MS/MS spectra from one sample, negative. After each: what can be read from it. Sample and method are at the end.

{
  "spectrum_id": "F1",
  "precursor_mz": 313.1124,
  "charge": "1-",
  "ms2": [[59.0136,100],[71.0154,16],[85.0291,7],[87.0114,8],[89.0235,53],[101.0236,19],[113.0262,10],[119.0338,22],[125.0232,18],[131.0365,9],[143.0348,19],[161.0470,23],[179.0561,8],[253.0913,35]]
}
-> Ion formula C11H21O10-; adduct and structure open. Observed at 4.9 min. Collision energy 30.
Peak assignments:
- 59.0136 C2H3O2-
- 85.0291 C4H5O2-
- 89.0235 C3H5O3-
- 101.0236 C4H5O3-
- 119.0338 C4H7O4-
- 125.0232 C6H5O3-
- 143.0348 C6H7O4-
- 179.0561 C6H11O6-
- 253.0913 C9H17O8- loss of C2H4O2

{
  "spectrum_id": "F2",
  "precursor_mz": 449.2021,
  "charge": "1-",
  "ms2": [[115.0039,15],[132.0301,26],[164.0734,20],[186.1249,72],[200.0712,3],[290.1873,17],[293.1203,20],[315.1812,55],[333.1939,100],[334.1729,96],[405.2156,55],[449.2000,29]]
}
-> Likely formula C21H30N4O7 ([M-H]-, ion C21H29N4O7-). Class: Polypeptides. Observed at 5.0 min. Collision energy 30.
Peak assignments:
- 115.0039 C4H3O4-
- 132.0301 C4H6NO4-
- 186.1249 C8H16N3O2-
- 290.1873 C16H24N3O2-
- 405.2156 C20H29N4O5- loss of CO2
- 449.2000 C21H29N4O7- precursor

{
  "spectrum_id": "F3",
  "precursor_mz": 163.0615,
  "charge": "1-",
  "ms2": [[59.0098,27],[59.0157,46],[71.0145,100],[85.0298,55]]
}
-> Ion formula C6H11O5-; adduct and structure open. Class: Organooxygen compounds. Observed at 5.1 min. Collision energy 30.
Peak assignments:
- 71.0145 C3H3O2- loss of C3H8O3
- 85.0298 C4H5O2- loss of C2H6O3

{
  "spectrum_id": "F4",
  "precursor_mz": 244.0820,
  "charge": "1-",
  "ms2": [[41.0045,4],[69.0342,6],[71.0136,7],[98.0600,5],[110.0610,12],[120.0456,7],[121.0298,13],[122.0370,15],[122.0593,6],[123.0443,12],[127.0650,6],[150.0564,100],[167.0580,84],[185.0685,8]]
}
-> Ion formula C10H14NO6-; adduct and structure open. Observed at 5.3 min. Collision energy 30.
Peak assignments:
- 69.0342 C4H5O-
- 71.0136 C3H3O2-
- 98.0600 C5H8NO-
- 110.0610 C6H8NO-
- 120.0456 C7H6NO-
- 121.0298 C7H5O2-
- 122.0370 C7H6O2-•
- 123.0443 C7H7O2-
- 150.0564 C8H8NO2- loss of C2H6O4
- 167.0580 C8H9NO3-•

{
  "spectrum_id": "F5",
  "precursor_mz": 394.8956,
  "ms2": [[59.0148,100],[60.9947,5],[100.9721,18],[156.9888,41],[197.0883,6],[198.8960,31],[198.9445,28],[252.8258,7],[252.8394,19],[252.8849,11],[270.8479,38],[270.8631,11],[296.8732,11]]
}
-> Not annotated. Observed at 5.4 min. Collision energy 30.

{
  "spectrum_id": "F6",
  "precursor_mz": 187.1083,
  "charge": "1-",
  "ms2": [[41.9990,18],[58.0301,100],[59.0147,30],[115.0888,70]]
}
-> Likely formula C8H16N2O3 ([M-H]-, ion C8H15N2O3-). Class: Carboxylic acids and derivatives. Observed at 5.7 min. Collision energy 30.
Chance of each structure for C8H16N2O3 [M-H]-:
- 3-(3-acetamidopropylamino)propanoic acid, CC(=O)NCCCNCCC(=O)O (0.39)
- N-alpha-acetyllysine, CC(=O)NC(CCCCN)C(=O)O (0.05)
- something else (0.56)
Peak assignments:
- 41.9990 CNO-
- 58.0301 C2H4NO-
- 59.0147 C2H3O2-

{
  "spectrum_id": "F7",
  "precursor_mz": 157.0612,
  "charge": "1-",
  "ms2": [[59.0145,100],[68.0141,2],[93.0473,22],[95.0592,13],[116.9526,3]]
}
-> Ion formula C6H9N2O3-; adduct and structure open. Observed at 5.7 min. Collision energy 30.
Chance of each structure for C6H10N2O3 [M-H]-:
- 5-hydroxyectoine, CC1=NC(C(=O)O)C(O)CN1 (0.26)
- 5-hydroxyiminopiperidine-2-carboxylic acid, O=C(O)C1CCC(=NO)CN1 (0.09)
- 2-(3-oxopiperazin-2-yl)acetic acid, O=C(O)CC1NCCNC1=O (0.06)
- something else (0.59)
Peak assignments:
- 59.0145 C2H3O2- loss of C4H6N2O

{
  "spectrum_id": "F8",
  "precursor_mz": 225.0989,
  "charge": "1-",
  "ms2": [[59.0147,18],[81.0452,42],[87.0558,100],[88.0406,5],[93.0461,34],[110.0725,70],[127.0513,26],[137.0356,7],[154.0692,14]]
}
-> Likely formula C9H14N4O3 ([M-H]-, ion C9H13N4O3-). Class: Carboxylic acids and derivatives. Observed at 5.7 min. Collision energy 30.
Chance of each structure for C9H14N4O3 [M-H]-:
- Alanylhistidine, CC(N)C(=O)NC(Cc1cnc[nH]1)C(=O)O (0.42)
- Carnosine, NCCC(=O)NC(Cc1cnc[nH]1)C(=O)O (0.34)
- something else (0.24)
Peak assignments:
- 59.0147 C2H3O2-
- 81.0452 C4H5N2-
- 87.0558 C3H7N2O-
- 88.0406 C3H6NO2-
- 93.0461 C5H5N2-
- 110.0725 C5H8N3-
- 127.0513 C5H7N2O2- loss of C4H6N2O
- 137.0356 C6H5N2O2- loss of C3H8N2O

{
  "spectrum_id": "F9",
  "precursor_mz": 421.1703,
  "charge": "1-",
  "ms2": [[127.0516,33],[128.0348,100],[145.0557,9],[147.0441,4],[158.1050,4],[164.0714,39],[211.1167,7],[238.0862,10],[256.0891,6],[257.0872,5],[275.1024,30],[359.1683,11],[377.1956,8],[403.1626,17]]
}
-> Likely formula C19H26N4O7 ([M-H]-, ion C19H25N4O7-). Observed at 5.8 min. Collision energy 30.
Chance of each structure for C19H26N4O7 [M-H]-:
- Gln-Glu-Phe, NC(=O)CCC(N)C(=O)NC(CCC(=O)O)C(=O)NC(Cc1ccccc1)C(=O)O (0.45)
- something else (0.55)
Peak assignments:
- 127.0516 C5H7N2O2-
- 128.0348 C5H6NO3-
- 147.0441 C9H7O2-
- 164.0714 C9H10NO2-
- 238.0862 C15H12NO2-
- 257.0872 C9H13N4O5-
- 275.1024 C14H15N2O4-
- 403.1626 C19H23N4O6- loss of H2O

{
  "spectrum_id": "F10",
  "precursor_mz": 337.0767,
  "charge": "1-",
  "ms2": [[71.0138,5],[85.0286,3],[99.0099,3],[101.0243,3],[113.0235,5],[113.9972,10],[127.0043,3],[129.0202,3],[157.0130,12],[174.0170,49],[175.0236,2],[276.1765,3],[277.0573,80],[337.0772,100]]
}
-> [M-H]- of C12H18O11. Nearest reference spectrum ascorbyl glucoside, O=C1OC(C(O)CO)C(O)=C1OC1OC(CO)C(O)C(O)C1O; the fit is partial, so an isomer is as likely. Class: Fatty Acyls. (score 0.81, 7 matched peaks). Observed at 5.8 min. Collision energy 30.
Peak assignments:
- 71.0138 C3H3O2-
- 113.0235 C5H5O3-
- 174.0170 C6H6O6-•
- 277.0573 C10H13O9- loss of C2H4O2
- 337.0772 C12H17O11- precursor

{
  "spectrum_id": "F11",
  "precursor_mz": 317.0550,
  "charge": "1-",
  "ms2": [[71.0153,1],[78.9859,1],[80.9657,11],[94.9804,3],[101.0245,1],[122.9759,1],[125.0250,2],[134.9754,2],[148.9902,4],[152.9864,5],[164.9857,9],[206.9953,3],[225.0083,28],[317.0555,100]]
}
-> Ion formula C9H17O10S-; adduct and structure open. Observed at 5.8 min. Collision energy 30.
Peak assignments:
- 80.9657 HO3S-
- 94.9804 CH3O3S-
- 125.0250 C6H5O3-
- 134.9754 C3H3O4S-
- 148.9902 C4H5O4S-
- 152.9864 C3H5O5S-
- 164.9857 C4H5O5S-
- 206.9953 C6H7O6S-
- 225.0083 C6H9O7S- loss of C3H8O3
- 317.0555 C9H17O10S- precursor

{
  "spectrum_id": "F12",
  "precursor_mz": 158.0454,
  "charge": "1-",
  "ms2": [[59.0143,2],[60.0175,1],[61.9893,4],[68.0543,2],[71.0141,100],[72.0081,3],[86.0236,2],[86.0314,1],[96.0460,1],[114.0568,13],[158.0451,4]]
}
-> Ion formula C6H8NO4-; adduct and structure open. Class: Carboxylic acids and derivatives. Observed at 5.8 min. Collision energy 30.
Peak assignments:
- 71.0141 C3H3O2- loss of C3H5NO2
- 114.0568 C5H8NO2- loss of CO2
- 158.0451 C6H8NO4- precursor

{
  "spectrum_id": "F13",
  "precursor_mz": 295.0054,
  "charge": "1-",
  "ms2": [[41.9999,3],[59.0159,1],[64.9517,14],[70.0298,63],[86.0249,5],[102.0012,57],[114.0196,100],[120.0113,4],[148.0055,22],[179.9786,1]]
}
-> Likely formula C8H12N2O6S2 ([M-H]-, ion C8H11N2O6S2-). Class: Carboxylic acids and derivatives. Observed at 5.8 min. Collision energy 30.
Chance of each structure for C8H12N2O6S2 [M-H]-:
- O=CNC(CSSCC(NC=O)C(=O)O)C(=O)O (0.48)
- O=CNC(CSSCC(C=O)NC(=O)O)C(=O)O (0.12)
- NC(CSSCC(C(=O)O)N(C=O)C=O)C(=O)O (0.06)
- something else (0.34)
Peak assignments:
- 64.9517 HS2-
- 70.0298 C3H4NO-
- 86.0249 C3H4NO2-
- 102.0012 C3H4NOS-
- 114.0196 C4H4NO3-
- 120.0113 C3H6NO2S-

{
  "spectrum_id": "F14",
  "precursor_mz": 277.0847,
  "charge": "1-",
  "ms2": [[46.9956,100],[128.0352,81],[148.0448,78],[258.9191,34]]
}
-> Ion formula C10H17N2O5S-; adduct and structure open. Class: Carboxylic acids and derivatives. Observed at 5.9 min. Collision energy 30.
Peak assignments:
- 46.9956 CH3S-
- 128.0352 C5H6NO3-

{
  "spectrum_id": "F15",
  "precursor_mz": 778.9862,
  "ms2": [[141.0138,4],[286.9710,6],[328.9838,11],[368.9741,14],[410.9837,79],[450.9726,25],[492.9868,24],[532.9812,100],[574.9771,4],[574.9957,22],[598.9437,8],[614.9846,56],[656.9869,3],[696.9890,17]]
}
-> Not annotated. Observed at 6.0 min. Collision energy 30.

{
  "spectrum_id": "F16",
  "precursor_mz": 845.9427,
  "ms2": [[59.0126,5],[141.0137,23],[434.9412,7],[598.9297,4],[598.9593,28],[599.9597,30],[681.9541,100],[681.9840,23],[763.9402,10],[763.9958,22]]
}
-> Unassigned. Observed at 6.1 min. Collision energy 30.

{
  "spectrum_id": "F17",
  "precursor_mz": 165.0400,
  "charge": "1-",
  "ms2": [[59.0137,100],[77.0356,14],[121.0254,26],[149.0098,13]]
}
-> Ion formula C5H9O6-; adduct and structure open. Observed at 6.2 min. Collision energy 30.
Chance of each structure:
- Xylonic acid, O=C(O)C(O)C(O)C(O)CO as [M-H]- (0.08)
- Xylan,Birch, OC1OC(O)C(O)C(O)C1O as [M-H]- (0.05)
- Glycolaldehyde dimer, OC1COC(O)CO1 as [M+HCOO]- (0.03)
- something else (0.84)
Peak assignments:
- 59.0137 C2H3O2-
- 149.0098 C4H5O6- loss of CH4

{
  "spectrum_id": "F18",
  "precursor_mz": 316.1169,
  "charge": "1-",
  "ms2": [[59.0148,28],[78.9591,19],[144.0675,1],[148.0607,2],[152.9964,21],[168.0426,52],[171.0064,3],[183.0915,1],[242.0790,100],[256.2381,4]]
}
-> Glycero-3-phosphocholine, C[N+](C)(C)CCOP(=O)([O-])OCC(O)CO; C8H20NO6P, [M+CH3COO]-. No standard was run. Class: Glycerophospholipids. Observed at 6.3 min. Collision energy 30.
Chance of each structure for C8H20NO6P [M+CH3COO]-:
- Glycero-3-phosphocholine, C[N+](C)(C)CCOP(=O)([O-])OCC(O)CO (0.99)
- something else (0.01)
Peak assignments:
- 78.9591 O3P- metaphosphate
- 152.9964 C3H6O5P- glycerophosphate minus water
- 168.0426 C4H11NO4P-
- 242.0790 C7H17NO6P- from *[N+](C)(C)CCOP(=O)([O-])OCC(O)CO

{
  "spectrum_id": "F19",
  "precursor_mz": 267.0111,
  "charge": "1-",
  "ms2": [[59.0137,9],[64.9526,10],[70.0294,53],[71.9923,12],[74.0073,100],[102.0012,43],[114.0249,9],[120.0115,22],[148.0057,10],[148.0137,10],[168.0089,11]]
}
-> Likely formula C7H12N2O5S2 ([M-H]-, ion C7H11N2O5S2-). Class: Carboxylic acids and derivatives. Observed at 6.3 min. Collision energy 30.
Chance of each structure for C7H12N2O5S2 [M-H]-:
- NC(CSSCC(NC=O)C(=O)O)C(=O)O (in silico) (0.17)
- NC(CSSCC(N)(C=O)C(=O)O)C(=O)O (0.05)
- NC(CSSC(C=O)C(N)C(=O)O)C(=O)O (0.04)
- something else (0.74)
Peak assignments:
- 59.0137 C2H3O2-
- 64.9526 HS2-
- 70.0294 C3H4NO-
- 74.0073 C2H4NS-
- 102.0012 C3H4NOS-
- 120.0115 C3H6NO2S-

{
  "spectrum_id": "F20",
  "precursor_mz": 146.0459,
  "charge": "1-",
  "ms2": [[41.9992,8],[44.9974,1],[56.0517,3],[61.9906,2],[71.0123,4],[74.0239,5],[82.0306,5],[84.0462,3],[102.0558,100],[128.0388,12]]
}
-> [M-H]-, C5H9NO4, NC(CCC(=O)O)C(=O)O, glutamic acid [level 2]. Class: Organic acids and derivatives / Carboxylic acids and derivatives. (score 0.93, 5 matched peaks). Observed at 6.3 min. Collision energy 30.
Peak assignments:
- 41.9992 CNO-
- 74.0239 C2H4NO2- glycinate
- 102.0558 C4H8NO2- loss of CO2

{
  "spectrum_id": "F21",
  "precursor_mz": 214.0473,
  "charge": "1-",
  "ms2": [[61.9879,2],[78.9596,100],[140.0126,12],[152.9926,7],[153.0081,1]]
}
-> Ion formula C5H13NO6P-; adduct and structure open. Class: Glycerophospholipids. Observed at 6.4 min. Collision energy 30.
Peak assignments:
- 78.9596 O3P-

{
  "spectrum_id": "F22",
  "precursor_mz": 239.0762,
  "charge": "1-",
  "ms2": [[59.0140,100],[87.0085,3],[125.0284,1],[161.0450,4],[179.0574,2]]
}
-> Ion formula C8H15O8-; adduct and structure open. Class: Organooxygen compounds. Observed at 6.4 min. Collision energy 30.
Chance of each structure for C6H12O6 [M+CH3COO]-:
- myo-Inositol, OC1C(O)C(O)C(O)C(O)C1O (0.30)
- something else (0.70)
Peak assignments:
- 59.0140 C2H3O2-
- 161.0450 C6H9O5- loss of C2H6O3

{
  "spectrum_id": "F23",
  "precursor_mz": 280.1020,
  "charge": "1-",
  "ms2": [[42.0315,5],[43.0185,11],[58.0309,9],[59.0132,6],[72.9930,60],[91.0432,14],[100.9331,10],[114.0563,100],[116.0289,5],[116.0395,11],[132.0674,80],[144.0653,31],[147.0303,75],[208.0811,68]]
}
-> Ion formula C10H18NO8-; adduct and structure open. Observed at 6.4 min. Collision energy 30.
Peak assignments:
- 43.0185 C2H3O-
- 59.0132 C2H3O2-
- 72.9930 C2HO3-
- 91.0432 C6H5N-•
- 114.0563 C5H8NO2-
- 132.0674 C5H10NO3-
- 147.0303 C5H7O5-
- 208.0811 C7H14NO6- loss of C3H4O2

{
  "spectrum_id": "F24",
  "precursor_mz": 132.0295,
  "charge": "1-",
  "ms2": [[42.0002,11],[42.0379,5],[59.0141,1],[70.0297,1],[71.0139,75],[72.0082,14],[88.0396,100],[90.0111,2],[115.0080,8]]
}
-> Ion formula C4H6NO4-; adduct and structure open. Class: Carboxylic acids and derivatives. Observed at 6.5 min. Collision energy 30.
Peak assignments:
- 71.0139 C3H3O2- loss of CH3NO2
- 72.0082 C2H2NO2- loss of C2H4O2
- 88.0396 C3H6NO2- loss of CO2

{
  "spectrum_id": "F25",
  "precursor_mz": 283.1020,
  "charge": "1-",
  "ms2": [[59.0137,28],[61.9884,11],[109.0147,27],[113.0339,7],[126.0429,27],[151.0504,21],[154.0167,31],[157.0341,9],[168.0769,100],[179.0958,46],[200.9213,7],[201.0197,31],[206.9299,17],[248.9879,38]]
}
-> Ion formula C11H15N4O5-; adduct and structure open. Class: Carboxylic acids and derivatives. Observed at 6.5 min. Collision energy 30.
Peak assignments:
- 59.0137 C2H3O2-
- 126.0429 C5H6N2O2-•
- 151.0504 C7H7N2O2-
- 168.0769 C7H10N3O2-
- 179.0958 C10H13NO2-•

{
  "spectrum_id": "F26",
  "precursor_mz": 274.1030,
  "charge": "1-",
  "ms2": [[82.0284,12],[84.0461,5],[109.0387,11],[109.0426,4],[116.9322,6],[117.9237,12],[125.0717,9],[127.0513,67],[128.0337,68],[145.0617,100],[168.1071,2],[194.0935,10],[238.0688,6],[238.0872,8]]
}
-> Ion formula C10H16N3O6-; adduct and structure open. Class: Carboxylic acids and derivatives. Observed at 6.9 min. Collision energy 30.
Peak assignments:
- 84.0461 C4H6NO-
- 125.0717 C6H9N2O-
- 127.0513 C5H7N2O2-
- 145.0617 C5H9N2O3-
- 194.0935 C9H12N3O2- loss of CH4O4

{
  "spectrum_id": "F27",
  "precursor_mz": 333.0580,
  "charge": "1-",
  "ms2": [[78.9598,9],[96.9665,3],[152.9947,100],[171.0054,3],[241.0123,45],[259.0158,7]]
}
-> Likely formula C9H19O11P ([M-H]-, ion C9H18O11P-). Class: Glycerophospholipids. Observed at 7.0 min. Collision energy 30.
Chance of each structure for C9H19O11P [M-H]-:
- Glycerylphosphoinositol, O=P(O)(OCC(O)CO)OC1C(O)C(O)C(O)C(O)C1O (0.49)
- O=P(O)(OCC(O)CO)OC1OC(CO)C(O)C(O)C1O (0.07)
- O=P(O)(OC(CO)CO)OC1C(O)C(O)C(O)C(O)C1O (in silico) (0.03)
- something else (0.41)
Peak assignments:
- 78.9598 O3P-
- 152.9947 C3H6O5P-
- 241.0123 C6H10O8P- loss of C3H8O3

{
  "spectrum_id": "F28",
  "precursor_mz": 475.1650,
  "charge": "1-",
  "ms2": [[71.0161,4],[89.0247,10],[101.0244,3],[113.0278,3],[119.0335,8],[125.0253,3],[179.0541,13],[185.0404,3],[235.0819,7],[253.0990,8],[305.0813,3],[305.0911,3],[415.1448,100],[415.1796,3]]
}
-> Likely formula C15H28O13 ([M+CH3COO]-, ion C17H31O15-). Observed at 7.0 min. Collision energy 30.
Chance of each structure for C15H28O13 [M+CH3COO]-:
- OCC1OC(OCC(O)COC2OC(CO)C(O)C(O)C2O)C(O)C(O)C1O (0.08)
- OCC(O)C(O)C1OC(CO)C(OC2OC(CO)C(O)C(O)C2O)C(O)C1O (0.03)
- something else (0.89)
Peak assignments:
- 89.0247 C3H5O3-
- 235.0819 C9H15O7-
- 415.1448 C15H27O13- loss of C2H4O2

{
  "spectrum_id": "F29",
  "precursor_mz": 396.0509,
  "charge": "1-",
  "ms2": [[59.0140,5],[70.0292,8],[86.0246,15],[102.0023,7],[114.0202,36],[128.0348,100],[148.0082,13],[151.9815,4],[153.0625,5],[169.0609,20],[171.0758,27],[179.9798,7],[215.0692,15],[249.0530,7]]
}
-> Likely formula C12H19N3O8S2 ([M-H]-, ion C12H18N3O8S2-). Class: Carboxylic acids and derivatives. Observed at 7.1 min. Collision energy 30.
Chance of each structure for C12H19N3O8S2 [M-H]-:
- NC(CCC(=O)NC(CSSCC(NC=O)C(=O)O)C(=O)O)C(=O)O (in silico) (0.16)
- something else (0.84)
Peak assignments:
- 59.0140 C2H3O2-
- 70.0292 C3H4NO-
- 86.0246 C3H4NO2-
- 102.0023 C3H4NOS-
- 114.0202 C4H4NO3-
- 128.0348 C5H6NO3-
- 169.0609 C7H9N2O3-
- 179.9798 C4H6NO3S2-

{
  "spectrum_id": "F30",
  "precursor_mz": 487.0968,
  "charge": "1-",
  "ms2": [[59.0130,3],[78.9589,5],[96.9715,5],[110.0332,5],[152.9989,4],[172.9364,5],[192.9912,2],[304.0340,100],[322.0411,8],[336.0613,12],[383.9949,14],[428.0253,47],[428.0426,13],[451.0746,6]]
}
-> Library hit: Citicoline; C14H26N4O11P2; [M-H]-; C[N+](C)(C)CCOP(=O)(O)OP(=O)([O-])OCC1OC(n2ccc(N)nc2=O)C(O)C1O. Compound class: Nucleosides, nucleotides, and analogues > Pyrimidine nucleotides. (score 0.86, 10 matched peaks). Observed at 7.1 min. Collision energy 30.
Peak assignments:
- 78.9589 O3P- metaphosphate
- 428.0253 C11H16N3O11P2- loss of C3H9N

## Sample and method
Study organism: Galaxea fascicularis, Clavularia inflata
Instrument: ABI Sciex 6600 TripleTOF
Preparation in this study: Frozen holobiont ground, extracted with methanol/acetonitrile/water (2:2:1), dried, reconstituted in acetonitrile/water; HILIC (BEH Amide) LC-MS/MS on TripleTOF 6600, IDA, positive and negative modes.
Study design: Two symbiotic corals, the stony coral Galaxea fascicularis and the soft coral Clavularia inflata, were exposed to acute heat stress (33 °C for 72 h) or kept at 27 °C. Whole holobiont metabolomes were compared to identify lineage-specific thermal responses.
Material: whole coral holobiont
Treatment: heat stress (33 °C)
Time: 72 h
Method: HILIC, negative mode
Data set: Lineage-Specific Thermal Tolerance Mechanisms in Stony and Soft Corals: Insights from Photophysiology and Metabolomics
